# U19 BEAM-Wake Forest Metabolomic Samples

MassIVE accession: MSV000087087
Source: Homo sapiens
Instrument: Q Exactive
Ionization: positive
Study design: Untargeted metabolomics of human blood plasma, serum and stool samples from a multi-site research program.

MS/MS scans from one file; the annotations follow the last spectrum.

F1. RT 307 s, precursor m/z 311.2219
57.0704 [18] C4H9+; 67.0546 [24] C5H7+; 69.0702 [25] C5H9+; 71.0858 [15] C5H11+
81.0700 [28] C6H9+; 83.0857 [15] C6H11+; 93.0699 [19] C7H9+; 95.0855 [29] C7H11+
107.0856 [17] C8H11+; 109.1013 [30] C8H13+; 112.0757 [24]; 116.9721 [14]
125.0964 [18] C8H13O+; 129.0913 [17] C7H13O2+; 149.0598 [17] C9H9O2+; 227.0704 [29]
247.2056 [15] C17H27O+ loss of CH2O2 + H2O; 275.2007 [24] C18H27O2+ loss of 2 H2O; 277.2161 [46]; 293.2110 [100] C18H29O3+ loss of H2O
294.2149 [21]; 295.2269 [59]
F2. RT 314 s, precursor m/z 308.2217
57.0703 [11] C4H9+; 69.0702 [10] C5H9+; 71.0859 [33] C5H11+; 81.0701 [10] C6H9+
89.0597 [11]; 90.9767 [13]; 97.1012 [11] C7H13+; 99.0806 [24] C6H11O+
107.0857 [12] C8H11+; 125.0965 [15] C8H13O+; 135.0808 [11] C9H11O+; 164.1072 [36] C10H14NO+
192.1387 [100] C12H18NO+; 193.1422 [16]; 207.1383 [17] C13H19O2+; 263.0947 [21]
268.0995 [14]; 286.1098 [21]; 290.2113 [66] C18H28NO2+ loss of H2O; 291.1955 [11] C18H27O3+ loss of NH3
291.2156 [12]; 308.2219 [19] C18H30NO3+ precursor
F3. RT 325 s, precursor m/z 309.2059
57.0704 [19] C4H9+; 67.0546 [15] C5H7+; 71.0858 [26] C5H11+; 85.1013 [14] C6H13+
89.0597 [33]; 93.0701 [14] C7H9+; 95.0856 [16] C7H11+; 107.0857 [16] C8H11+
109.1013 [14] C8H13+; 125.0601 [37] C7H9O2+; 143.1069 [59] C8H15O2+; 149.0599 [70] C9H9O2+
151.0968 [17] C6H15O4+; 153.0548 [22] C8H9O3+; 165.0911 [38] C10H13O2+; 179.1070 [24] C11H15O2+
193.1228 [100] C12H17O2+; 194.1262 [15]; 275.2010 [17]; 291.1956 [51] C18H27O3+ loss of H2O
292.1998 [15]; 293.2113 [28]
F4. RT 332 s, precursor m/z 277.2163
57.0704 [24] C4H9+; 67.0546 [51] C5H7+; 69.0703 [24] C5H9+; 71.0858 [79] C5H11+
79.0544 [68] C6H7+; 81.0701 [97] C6H9+; 91.0542 [23] C7H7+; 93.0699 [100] C7H9+
95.0856 [74] C7H11+; 97.0650 [22] C6H9O+; 99.0805 [36] C6H11O+; 105.0699 [32] C8H9+
107.0856 [81] C8H11+; 109.1013 [30] C8H13+; 119.0858 [29] C9H11+; 121.1014 [74] C9H13+
133.1015 [38] C10H13+; 135.1171 [77] C10H15+; 149.1328 [28] C11H17+; 161.1328 [20] C12H17+
179.1433 [89] C12H19O+ loss of C6H10O; 277.2163 [79] C18H29O2+ precursor
F5. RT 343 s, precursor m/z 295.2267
57.0704 [22] C4H9+; 67.0546 [31] C5H7+; 69.0702 [28] C5H9+; 81.0701 [34] C6H9+
83.0857 [17] C6H11+; 90.9767 [45]; 93.0699 [33] C7H9+; 95.0491 [23] C6H7O+
95.0856 [39] C7H11+; 107.0857 [26] C8H11+; 109.1013 [21] C8H13+; 121.1014 [25] C9H13+
133.1014 [26] C10H13+; 135.1172 [19] C10H15+; 147.1172 [19] C11H15+; 151.1120 [34] C10H15O+
158.9641 [21]; 161.1326 [23] C12H17+; 231.2106 [22] C17H27+ loss of CH2O2 + H2O; 259.2059 [23] C18H27O+ loss of 2 H2O
277.2163 [100] C18H29O2+ loss of H2O; 278.2198 [21]

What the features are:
F1 (311.2219): The ion is C18H31O4+.
F2 (308.2217): The ion is C18H30NO3+. Estimated probability 0.99.
F3 (309.2059): The ion is C18H29O4+.
F4 (277.2163): The ion is C18H29O2+.
F5 (295.2267): C18H31O3+; most likely C18H30O3 as [M+H]+. No structure assigned.
